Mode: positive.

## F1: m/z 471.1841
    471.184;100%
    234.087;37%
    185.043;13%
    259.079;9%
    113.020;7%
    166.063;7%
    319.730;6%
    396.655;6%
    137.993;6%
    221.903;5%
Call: Likely formula C20H32O11 ([M+Na]+, ion C20H32NaO11+). It comes off at 142 s.
Candidates for C20H32O11 [M+Na]+, with the chance of each: COc1cc(OC(CO)COC2OC(CO)C(O)C(O)C2O)c(OC)cc1CCCO, p=0.27; COc1cc(CCCO)cc(OC)c1OC(CO)COC1OC(CO)C(O)C(O)C1O (in silico), p=0.14; something else, p=0.59
Assigned peaks: 113.020 = C3H6NaO3+; 166.063 = C9H10O3+•; 185.043 = C6H10NaO5+; 234.087 = C11H15NaO4+•; 259.079 = C9H16NaO7+; 471.184 = C20H32NaO11+ (precursor)

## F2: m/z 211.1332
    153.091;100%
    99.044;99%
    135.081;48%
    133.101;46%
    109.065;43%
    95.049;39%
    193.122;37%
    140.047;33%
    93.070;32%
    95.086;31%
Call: Formula only (level 4): ion C12H19O3+; adduct uncertain. It comes off at 142 s.
Assigned peaks: 93.070 = C7H9+; 95.049 = C6H7O+; 95.086 = C7H11+; 99.044 = C5H7O2+; 109.065 = C7H9O+; 133.101 = C10H13+ (C2H6O3 lost); 135.081 = C9H11O+ (C3H8O2 lost); 140.047 = C7H8O3+•; 153.091 = C9H13O2+ (C3H6O lost); 193.122 = C12H17O2+ (H2O lost)

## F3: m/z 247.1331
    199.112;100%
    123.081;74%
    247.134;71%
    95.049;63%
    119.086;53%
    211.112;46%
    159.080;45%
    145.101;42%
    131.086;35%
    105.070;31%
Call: Level 3: related to the [M+H-2H2O]+ ion of Dihydroartemisinin, CC1CCC2C(C)C(O)OC3OC4(C)CCC1C32OO4, with -H2 (-2.0157 Da). That gives C15H19O3+. The link is tentative. It comes off at 145 s.
Assigned peaks: 95.049 = C6H7O+; 105.070 = C8H9+; 119.086 = C9H11+; 123.081 = C8H11O+; 131.086 = C10H11+; 145.101 = C11H13+; 159.080 = C11H11O+ (C4H8O2 lost); 211.112 = C15H15O+ (2 H2O lost); 247.134 = C15H19O3+ (precursor)

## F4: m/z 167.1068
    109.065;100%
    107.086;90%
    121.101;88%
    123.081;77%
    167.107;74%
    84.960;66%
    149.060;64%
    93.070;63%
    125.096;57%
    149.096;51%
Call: The ion is C10H15O2+. It comes off at 145 s.
Assigned peaks: 93.070 = C7H9+ (C3H6O2 lost); 107.086 = C8H11+ (C2H4O2 lost); 109.065 = C7H9O+ (C3H6O lost); 121.101 = C9H13+ (CH2O2 lost); 123.081 = C8H11O+ (C2H4O lost); 125.096 = C8H13O+ (C2H2O lost); 149.096 = C10H13O+ (H2O lost); 167.107 = C10H15O2+ (precursor)

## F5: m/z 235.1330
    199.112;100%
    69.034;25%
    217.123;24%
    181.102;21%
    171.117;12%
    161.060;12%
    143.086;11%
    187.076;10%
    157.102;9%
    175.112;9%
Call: The ion is C14H19O3+. It comes off at 145 s.
Assigned peaks: 69.034 = C4H5O+; 143.086 = C11H11+ (C3H8O3 lost); 157.102 = C12H13+ (C2H6O3 lost); 161.060 = C10H9O2+ (C4H10O lost); 171.117 = C13H15+ (CH2O2 + H2O lost); 175.112 = C12H15O+ (C2H4O2 lost); 181.102 = C14H13+ (3 H2O lost); 187.076 = C12H11O2+ (C2H8O lost); 199.112 = C14H15O+ (2 H2O lost); 217.123 = C14H17O2+ (H2O lost)

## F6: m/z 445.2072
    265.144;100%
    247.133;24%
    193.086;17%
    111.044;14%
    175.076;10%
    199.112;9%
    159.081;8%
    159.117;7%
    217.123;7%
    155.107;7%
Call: Level 2: C21H32O10 | [M+H]+ | C(C(=O)O)=C(C)C=CC1(O)C2(C)COC1(C)CC(OC1OC(CO)C(O)C(O)C1O)C2 Isomers are not excluded. Compound class: Prenol lipids. It comes off at 146 s.
Assigned peaks: 111.044 = C6H7O2+; 155.107 = C9H15O2+; 159.081 = C11H11O+; 159.117 = C12H15+; 175.076 = C11H11O2+; 193.086 = C11H13O3+; 199.112 = C14H15O+; 217.123 = C14H17O2+; 247.133 = C15H19O3+; 265.144 = C15H21O4+

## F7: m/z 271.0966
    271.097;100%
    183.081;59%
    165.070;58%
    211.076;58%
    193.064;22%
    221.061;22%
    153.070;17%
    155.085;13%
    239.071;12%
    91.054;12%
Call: Likely formula C16H14O4 ([M+H]+, ion C16H15O4+). Class: Stilbenes. It comes off at 148 s.
Candidates for C16H14O4 [M+H]+, with the chance of each: COc1cc(C=Cc2ccc(O)c(C=O)c2)ccc1O, p=0.12; COc1cc(C=Cc2ccc(O)cc2)cc(C=O)c1O (in silico), p=0.05; something else, p=0.83
Assigned peaks: 91.054 = C7H7+; 153.070 = C12H9+; 155.085 = C12H11+; 165.070 = C13H9+; 183.081 = C13H11O+ (C3H4O3 lost); 211.076 = C14H11O2+ (C2H4O2 lost); 221.061 = C15H9O2+ (CH6O2 lost); 239.071 = C15H11O3+ (CH4O lost); 271.097 = C16H15O4+ (precursor)

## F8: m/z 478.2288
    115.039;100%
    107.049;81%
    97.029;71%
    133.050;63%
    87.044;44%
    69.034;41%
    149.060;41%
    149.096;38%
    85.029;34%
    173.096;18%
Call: Level 2: C21H32O11 | [M+NH4]+ | c1cc(CCC(C)OC2OC(COC3OCC(O)(CO)C3O)C(O)C(O)C2O)ccc1O Isomers are not excluded. It comes off at 148 s.
Assigned peaks: 69.034 = C4H5O+; 85.029 = C4H5O2+; 87.044 = C4H7O2+; 97.029 = C5H5O2+; 107.049 = C7H7O+; 115.039 = C5H7O3+; 133.050 = C5H9O4+; 149.060 = C9H9O2+; 149.096 = C10H13O+; 173.096 = C12H13O+

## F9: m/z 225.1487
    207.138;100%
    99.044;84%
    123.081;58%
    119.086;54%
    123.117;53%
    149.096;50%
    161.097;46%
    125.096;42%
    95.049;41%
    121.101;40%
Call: Likely formula C13H20O3 ([M+H]+, ion C13H21O3+). It comes off at 148 s.
Assigned peaks: 95.049 = C6H7O+; 99.044 = C5H7O2+; 119.086 = C9H11+; 121.101 = C9H13+; 123.081 = C8H11O+; 123.117 = C9H15+; 125.096 = C8H13O+; 149.096 = C10H13O+ (C3H8O2 lost); 161.097 = C11H13O+ (C2H8O2 lost); 207.138 = C13H19O2+ (H2O lost)

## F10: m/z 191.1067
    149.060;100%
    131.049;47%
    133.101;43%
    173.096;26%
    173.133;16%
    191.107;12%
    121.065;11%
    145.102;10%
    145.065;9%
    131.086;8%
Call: The ion is C12H15O2+. It comes off at 149 s.
Assigned peaks: 121.065 = C8H9O+ (C4H6O lost); 131.049 = C9H7O+ (C3H8O lost); 131.086 = C10H11+ (C2H4O2 lost); 133.101 = C10H13+ (C2H2O2 lost); 145.065 = C10H9O+ (C2H6O lost); 145.102 = C11H13+ (CH2O2 lost); 149.060 = C9H9O2+ (C3H6 lost); 173.096 = C12H13O+ (H2O lost); 191.107 = C12H15O2+ (precursor)

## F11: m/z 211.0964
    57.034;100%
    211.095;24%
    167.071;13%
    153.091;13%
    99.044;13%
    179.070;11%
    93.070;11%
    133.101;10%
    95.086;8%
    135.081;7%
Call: The ion is C11H15O4+. It comes off at 150 s.
Assigned peaks: 57.034 = C3H5O+; 93.070 = C7H9+; 95.086 = C7H11+; 99.044 = C5H7O2+; 133.101 = C10H13+ (CH2O4 lost); 135.081 = C9H11O+ (C2H4O3 lost); 153.091 = C9H13O2+ (C2H2O2 lost); 167.071 = C9H11O3+ (C2H4O lost); 179.070 = C10H11O3+ (CH4O lost); 211.095 = C11H15O4+ (precursor)

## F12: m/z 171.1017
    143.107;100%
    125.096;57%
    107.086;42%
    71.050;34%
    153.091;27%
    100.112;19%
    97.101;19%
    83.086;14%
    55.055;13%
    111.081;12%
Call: The ion is C9H15O3+. It comes off at 150 s.
Assigned peaks: 55.055 = C4H7+; 71.050 = C4H7O+; 83.086 = C6H11+ (C3H4O3 lost); 97.101 = C7H13+ (C2H2O3 lost); 107.086 = C8H11+ (CH2O2 + H2O lost); 111.081 = C7H11O+ (C2H4O2 lost); 125.096 = C8H13O+ (CH2O2 lost); 143.107 = C8H15O2+ (CO lost); 153.091 = C9H13O2+ (H2O lost)

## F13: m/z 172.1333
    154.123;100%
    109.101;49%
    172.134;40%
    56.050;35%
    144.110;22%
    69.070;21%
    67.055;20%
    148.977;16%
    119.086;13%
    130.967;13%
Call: The ion is C9H18NO2+. It comes off at 151 s.
Assigned peaks: 56.050 = C3H6N+; 67.055 = C5H7+; 69.070 = C5H9+; 109.101 = C8H13+ (CH5NO2 lost); 119.086 = C9H11+ (2 H2O + NH3 lost); 154.123 = C9H16NO+ (H2O lost); 172.134 = C9H18NO2+ (precursor)

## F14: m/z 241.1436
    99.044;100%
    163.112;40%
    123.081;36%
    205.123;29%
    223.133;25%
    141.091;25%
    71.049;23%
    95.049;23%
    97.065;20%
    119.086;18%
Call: The ion is C13H21O4+. It comes off at 152 s.
Candidates for C13H20O4 [M+H]+, with the chance of each: tridecane-2,5,8,11-tetrone, CCC(=O)CCC(=O)CCC(=O)CCC(C)=O, p=0.10; tridecane-2,5,8,12-tetrone, CC(=O)CCCC(=O)CCC(=O)CCC(C)=O, p=0.06; tridecane-2,5,9,12-tetrone, CC(=O)CCC(=O)CCCC(=O)CCC(C)=O, p=0.06; something else, p=0.78
Assigned peaks: 71.049 = C4H7O+; 95.049 = C6H7O+; 97.065 = C6H9O+; 99.044 = C5H7O2+; 119.086 = C9H11+; 123.081 = C8H11O+; 141.091 = C8H13O2+; 163.112 = C11H15O+ (C2H6O3 lost); 205.123 = C13H17O2+ (2 H2O lost); 223.133 = C13H19O3+ (H2O lost)

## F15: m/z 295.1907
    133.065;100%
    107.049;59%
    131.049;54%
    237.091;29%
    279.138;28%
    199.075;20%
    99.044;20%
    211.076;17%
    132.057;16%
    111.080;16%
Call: Likely formula C17H26O4 ([M+H]+, ion C17H27O4+). It comes off at 153 s.
Assigned peaks: 99.044 = C5H7O2+; 107.049 = C7H7O+; 111.080 = C7H11O+; 131.049 = C9H7O+; 132.057 = C9H8O+•; 133.065 = C9H9O+

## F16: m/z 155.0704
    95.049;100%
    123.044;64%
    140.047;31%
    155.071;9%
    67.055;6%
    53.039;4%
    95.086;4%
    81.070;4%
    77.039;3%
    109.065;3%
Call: The ion is C8H11O3+. It comes off at 154 s.
Assigned peaks: 53.039 = C4H5+; 67.055 = C5H7+ (C3H4O3 lost); 95.049 = C6H7O+ (C2H4O2 lost); 123.044 = C7H7O2+ (CH4O lost); 140.047 = C7H8O3+•; 155.071 = C8H11O3+ (precursor)

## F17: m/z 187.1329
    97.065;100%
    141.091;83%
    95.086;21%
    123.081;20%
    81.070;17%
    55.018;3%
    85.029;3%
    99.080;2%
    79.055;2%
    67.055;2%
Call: The ion is C10H19O3+. It comes off at 155 s.
Assigned peaks: 81.070 = C6H9+; 95.086 = C7H11+ (C3H8O3 lost); 97.065 = C6H9O+ (C4H10O2 lost); 123.081 = C8H11O+ (C2H8O2 lost); 141.091 = C8H13O2+ (C2H6O lost)

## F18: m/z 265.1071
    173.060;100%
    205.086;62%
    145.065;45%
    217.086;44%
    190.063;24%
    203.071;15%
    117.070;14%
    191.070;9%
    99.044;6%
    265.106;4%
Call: The ion is C14H17O5+. It comes off at 155 s.
Assigned peaks: 99.044 = C5H7O2+; 117.070 = C9H9+; 145.065 = C10H9O+; 173.060 = C11H9O2+ (C3H8O3 lost); 190.063 = C11H10O3+•; 191.070 = C11H11O3+ (C3H6O2 lost); 203.071 = C12H11O3+ (C2H6O2 lost); 205.086 = C12H13O3+ (C2H4O2 lost); 217.086 = C13H13O3+ (CH4O2 lost); 265.106 = C14H17O5+ (precursor)

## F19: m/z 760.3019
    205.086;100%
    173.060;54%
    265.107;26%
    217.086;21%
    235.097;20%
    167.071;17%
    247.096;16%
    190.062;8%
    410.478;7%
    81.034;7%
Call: [M+NH4]+ of C34H46O18. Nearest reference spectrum Eleutheroside E, COc1cc(C2OCC3C(c4cc(OC)c(OC5OC(CO)C(O)C(O)C5O)c(OC)c4)OCC23)cc(OC)c1OC1OC(CO)C(O)C(O)C1O; the fit is partial, so an isomer is as likely. Compound class: Lignans, neolignans and related compounds / Lignan glycosides. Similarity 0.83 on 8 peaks. It comes off at 156 s.
Assigned peaks: 167.071 = C9H11O3+; 173.060 = C11H9O2+; 205.086 = C12H13O3+; 217.086 = C13H13O3+; 235.097 = C13H15O4+; 247.096 = C14H15O4+; 265.107 = C14H17O5+

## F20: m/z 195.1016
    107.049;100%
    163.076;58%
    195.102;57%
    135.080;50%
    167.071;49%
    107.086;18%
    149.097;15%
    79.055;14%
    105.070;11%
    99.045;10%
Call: The ion is C11H15O3+. It comes off at 156 s.
Assigned peaks: 79.055 = C6H7+; 99.045 = C5H7O2+ (C6H8O lost); 105.070 = C8H9+ (C3H6O3 lost); 107.049 = C7H7O+ (C4H8O2 lost); 107.086 = C8H11+ (C3H4O3 lost); 135.080 = C9H11O+ (C2H4O2 lost); 149.097 = C10H13O+ (CH2O2 lost); 163.076 = C10H11O2+ (CH4O lost); 167.071 = C9H11O3+ (C2H4 lost); 195.102 = C11H15O3+ (precursor)

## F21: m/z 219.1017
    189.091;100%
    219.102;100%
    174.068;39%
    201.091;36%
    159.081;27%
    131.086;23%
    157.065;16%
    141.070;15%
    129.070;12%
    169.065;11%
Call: The ion is C13H15O3+. It comes off at 157 s.
Assigned peaks: 129.070 = C10H9+ (C3H6O3 lost); 131.086 = C10H11+ (C3H4O3 lost); 141.070 = C11H9+ (C2H6O3 lost); 157.065 = C11H9O+ (C2H6O2 lost); 159.081 = C11H11O+ (C2H4O2 lost); 169.065 = C12H9O+ (CH6O2 lost); 174.068 = C11H10O2+•; 189.091 = C12H13O2+ (CH2O lost); 201.091 = C13H13O2+ (H2O lost); 219.102 = C13H15O3+ (precursor)

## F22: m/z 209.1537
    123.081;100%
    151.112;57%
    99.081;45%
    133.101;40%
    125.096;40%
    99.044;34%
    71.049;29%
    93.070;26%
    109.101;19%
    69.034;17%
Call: The ion is C13H21O2+. It comes off at 157 s.
Assigned peaks: 69.034 = C4H5O+; 71.049 = C4H7O+; 93.070 = C7H9+; 99.044 = C5H7O2+; 99.081 = C6H11O+; 109.101 = C8H13+; 123.081 = C8H11O+ (C5H10O lost); 125.096 = C8H13O+ (C5H8O lost); 133.101 = C10H13+ (C3H8O2 lost); 151.112 = C10H15O+ (C3H6O lost)

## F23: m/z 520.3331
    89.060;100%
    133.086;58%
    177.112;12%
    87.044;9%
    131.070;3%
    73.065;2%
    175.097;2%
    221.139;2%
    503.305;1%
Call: undecaethylene glycol, C22H46O12, [M+NH4]+, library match (level 2). SMILES OCCOCCOCCOCCOCCOCCOCCOCCOCCOCCOCCO. Belongs to Organooxygen compounds. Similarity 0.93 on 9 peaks. It comes off at 157 s.
Assigned peaks: 73.065 = C4H9O+; 87.044 = C4H7O2+; 89.060 = C4H9O2+ (*CCOCCO); 131.070 = C6H11O3+; 133.086 = C6H13O3+ (*CCOCCOCCO); 175.097 = C8H15O4+; 177.112 = C8H17O4+ (*CCOCCOCCOCCO); 221.139 = C10H21O5+ (*CCOCCOCCOCCOCCO)

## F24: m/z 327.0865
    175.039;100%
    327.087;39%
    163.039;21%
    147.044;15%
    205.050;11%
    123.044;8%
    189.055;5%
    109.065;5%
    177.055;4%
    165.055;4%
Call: The ion is C18H15O6+. It comes off at 158 s.
Assigned peaks: 109.065 = C7H9O+; 123.044 = C7H7O2+; 147.044 = C9H7O2+; 163.039 = C9H7O3+; 175.039 = C10H7O3+; 177.055 = C10H9O3+; 189.055 = C11H9O3+; 205.050 = C11H9O4+; 327.087 = C18H15O6+ (precursor)

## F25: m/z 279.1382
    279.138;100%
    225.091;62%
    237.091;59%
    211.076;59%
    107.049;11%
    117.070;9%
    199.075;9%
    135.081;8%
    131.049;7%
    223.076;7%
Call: The ion is C19H19O2+. It comes off at 158 s.
Assigned peaks: 107.049 = C7H7O+; 117.070 = C9H9+; 131.049 = C9H7O+; 135.081 = C9H11O+; 199.075 = C13H11O2+ (C6H8 lost); 211.076 = C14H11O2+ (C5H8 lost); 223.076 = C15H11O2+ (C4H8 lost); 225.091 = C15H13O2+ (C4H6 lost); 237.091 = C16H13O2+ (C3H6 lost); 279.138 = C19H19O2+ (precursor)

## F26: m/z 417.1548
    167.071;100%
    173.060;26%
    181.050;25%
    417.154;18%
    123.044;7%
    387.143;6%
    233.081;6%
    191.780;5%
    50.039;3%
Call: The ion is C22H25O8+. It comes off at 159 s.
Candidates for C22H26O9 [M+H-H2O]+, with the chance of each: Ciwujiatone, COc1cc(C(=O)C2COC(c3cc(OC)c(O)c(OC)c3)C2CO)cc(OC)c1O, p=0.34; something else, p=0.66
Assigned peaks: 123.044 = C7H7O2+; 167.071 = C9H11O3+; 173.060 = C11H9O2+; 181.050 = C9H9O4+; 233.081 = C13H13O4+; 417.154 = C22H25O8+ (precursor)

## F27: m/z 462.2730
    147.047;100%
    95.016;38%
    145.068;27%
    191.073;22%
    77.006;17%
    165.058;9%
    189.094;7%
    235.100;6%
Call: Unknown. It comes off at 159 s.

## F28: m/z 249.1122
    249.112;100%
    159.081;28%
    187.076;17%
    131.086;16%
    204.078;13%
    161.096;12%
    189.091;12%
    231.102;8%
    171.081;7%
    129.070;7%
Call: The ion is C14H17O4+. It comes off at 160 s.
Assigned peaks: 129.070 = C10H9+; 131.086 = C10H11+; 159.081 = C11H11O+ (C3H6O3 lost); 161.096 = C11H13O+ (C3H4O3 lost); 171.081 = C12H11O+ (C2H6O3 lost); 187.076 = C12H11O2+ (C2H6O2 lost); 189.091 = C12H13O2+ (C2H4O2 lost); 204.078 = C12H12O3+•; 231.102 = C14H15O3+ (H2O lost); 249.112 = C14H17O4+ (precursor)

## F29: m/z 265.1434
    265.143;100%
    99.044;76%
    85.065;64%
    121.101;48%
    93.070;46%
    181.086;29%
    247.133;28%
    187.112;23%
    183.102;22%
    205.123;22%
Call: The ion is C15H21O4+. It comes off at 161 s.
Assigned peaks: 85.065 = C5H9O+; 93.070 = C7H9+; 99.044 = C5H7O2+; 121.101 = C9H13+; 181.086 = C10H13O3+ (C5H8O lost); 183.102 = C10H15O3+ (C5H6O lost); 187.112 = C13H15O+ (C2H6O3 lost); 205.123 = C13H17O2+ (C2H4O2 lost); 247.133 = C15H19O3+ (H2O lost); 265.143 = C15H21O4+ (precursor)

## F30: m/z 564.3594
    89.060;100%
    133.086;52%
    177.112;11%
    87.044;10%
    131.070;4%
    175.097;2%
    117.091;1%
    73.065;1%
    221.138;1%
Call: Tentative: dodecaethylene glycol (C24H50O13, [M+NH4]+), OCCOCCOCCOCCOCCOCCOCCOCCOCCOCCOCCOCCO, or a close isomer. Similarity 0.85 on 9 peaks. It comes off at 161 s.
Assigned peaks: 73.065 = C4H9O+; 87.044 = C4H7O2+; 89.060 = C4H9O2+; 117.091 = C6H13O2+; 131.070 = C6H11O3+; 133.086 = C6H13O3+; 175.097 = C8H15O4+; 177.112 = C8H17O4+; 221.138 = C10H21O5+

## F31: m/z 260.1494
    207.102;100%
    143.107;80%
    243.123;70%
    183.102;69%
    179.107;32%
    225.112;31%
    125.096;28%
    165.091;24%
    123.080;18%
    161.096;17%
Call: The ion is C12H22NO5+. It comes off at 162 s.
Assigned peaks: 123.080 = C8H11O+; 125.096 = C8H13O+; 143.107 = C8H15O2+; 161.096 = C11H13O+ (CH9NO4 lost); 165.091 = C10H13O2+ (C2H9NO3 lost); 179.107 = C11H15O2+ (CH7NO3 lost); 183.102 = C10H15O3+ (C2H7NO2 lost); 207.102 = C12H15O3+ (2 H2O + NH3 lost); 225.112 = C12H17O4+ (H2O + NH3 lost); 243.123 = C12H19O5+ (NH3 lost)

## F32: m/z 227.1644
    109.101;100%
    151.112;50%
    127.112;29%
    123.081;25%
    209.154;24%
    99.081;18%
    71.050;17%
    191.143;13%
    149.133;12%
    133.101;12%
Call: The ion is C13H23O3+. It comes off at 164 s.
Assigned peaks: 71.050 = C4H7O+; 99.081 = C6H11O+; 109.101 = C8H13+; 123.081 = C8H11O+; 127.112 = C8H15O+; 133.101 = C10H13+ (C3H10O3 lost); 149.133 = C11H17+ (C2H6O3 lost); 151.112 = C10H15O+ (C3H8O2 lost); 191.143 = C13H19O+ (2 H2O lost); 209.154 = C13H21O2+ (H2O lost)

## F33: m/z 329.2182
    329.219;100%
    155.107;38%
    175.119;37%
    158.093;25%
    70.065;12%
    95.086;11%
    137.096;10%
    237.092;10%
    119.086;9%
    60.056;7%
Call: Likely formula C15H28N4O4 ([M+H]+, ion C15H29N4O4+). Class: Carboxylic acids and derivatives. It comes off at 165 s.
Assigned peaks: 70.065 = C4H8N+; 95.086 = C7H11+; 119.086 = C9H11+; 137.096 = C9H13O+; 155.107 = C9H15O2+; 158.093 = C6H12N3O2+; 175.119 = C6H15N4O2+; 329.219 = C15H29N4O4+ (precursor)

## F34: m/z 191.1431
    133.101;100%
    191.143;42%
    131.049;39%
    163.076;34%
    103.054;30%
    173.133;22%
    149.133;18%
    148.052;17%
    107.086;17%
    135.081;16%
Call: The ion is C13H19O+. It comes off at 165 s.
Assigned peaks: 103.054 = C8H7+ (C5H12O lost); 107.086 = C8H11+ (C5H8O lost); 133.101 = C10H13+ (C3H6O lost); 135.081 = C9H11O+ (C4H8 lost); 149.133 = C11H17+ (C2H2O lost); 173.133 = C13H17+ (H2O lost); 191.143 = C13H19O+ (precursor)

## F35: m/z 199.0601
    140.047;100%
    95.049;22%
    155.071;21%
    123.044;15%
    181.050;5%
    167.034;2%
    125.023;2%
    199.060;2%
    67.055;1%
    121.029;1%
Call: [M+H]+ of Syringic acid (C9H10O5); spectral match. COc1cc(C(=O)O)cc(OC)c1O. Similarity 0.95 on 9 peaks. It comes off at 165 s.
Assigned peaks: 67.055 = C5H7+; 95.049 = C6H7O+; 121.029 = C7H5O2+ (C2H6O3 lost); 123.044 = C7H7O2+ (C2H4O3 lost); 125.023 = C6H5O3+ (C3H6O2 lost); 140.047 = C7H8O3+•; 155.071 = C8H11O3+ (CO2 lost); 167.034 = C8H7O4+ (CH4O lost); 181.050 = C9H9O4+ (H2O lost); 199.060 = C9H11O5+ (precursor)

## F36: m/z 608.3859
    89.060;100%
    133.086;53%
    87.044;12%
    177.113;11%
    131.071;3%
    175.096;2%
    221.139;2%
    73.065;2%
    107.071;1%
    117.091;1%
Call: Level 3: C26H54O14 | [M+NH4]+ | HO-PEG13-OH or isomer | OCCOCCOCCOCCOCCOCCOCCOCCOCCOCCOCCOCCOCCO. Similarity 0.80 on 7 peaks. It comes off at 166 s.
Assigned peaks: 73.065 = C4H9O+; 87.044 = C4H7O2+; 89.060 = C4H9O2+; 117.091 = C6H13O2+; 133.086 = C6H13O3+; 177.113 = C8H17O4+; 221.139 = C10H21O5+

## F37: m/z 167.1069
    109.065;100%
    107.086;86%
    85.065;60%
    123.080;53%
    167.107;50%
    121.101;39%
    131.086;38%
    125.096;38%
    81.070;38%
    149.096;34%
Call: Likely formula C10H14O2 ([M+H]+, ion C10H15O2+). It comes off at 166 s.
Assigned peaks: 81.070 = C6H9+ (C4H6O2 lost); 85.065 = C5H9O+ (C5H6O lost); 107.086 = C8H11+ (C2H4O2 lost); 109.065 = C7H9O+ (C3H6O lost); 121.101 = C9H13+ (CH2O2 lost); 123.080 = C8H11O+ (C2H4O lost); 125.096 = C8H13O+ (C2H2O lost); 131.086 = C10H11+ (2 H2O lost); 149.096 = C10H13O+ (H2O lost); 167.107 = C10H15O2+ (precursor)

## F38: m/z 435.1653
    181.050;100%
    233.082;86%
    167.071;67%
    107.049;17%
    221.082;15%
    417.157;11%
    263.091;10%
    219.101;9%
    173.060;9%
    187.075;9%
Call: Likely formula C22H26O9 ([M+H]+, ion C22H27O9+). Class: Furanoid lignans. It comes off at 166 s.
Candidates for C22H26O9 [M+H]+, with the chance of each: Ciwujiatone, COc1cc(C(=O)C2COC(c3cc(OC)c(O)c(OC)c3)C2CO)cc(OC)c1O, p=0.45; something else, p=0.55
Assigned peaks: 107.049 = C7H7O+; 167.071 = C9H11O3+; 173.060 = C11H9O2+; 181.050 = C9H9O4+; 187.075 = C12H11O2+; 219.101 = C13H15O3+; 233.082 = C13H13O4+; 263.091 = C14H15O5+

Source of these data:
Species: Homo sapiens
Acquired on: Q Exactive
Sample metadata: material: skin swab
Title: Pharm vs Control Skin study
Tags: Skin, Metabolomics, Drugs
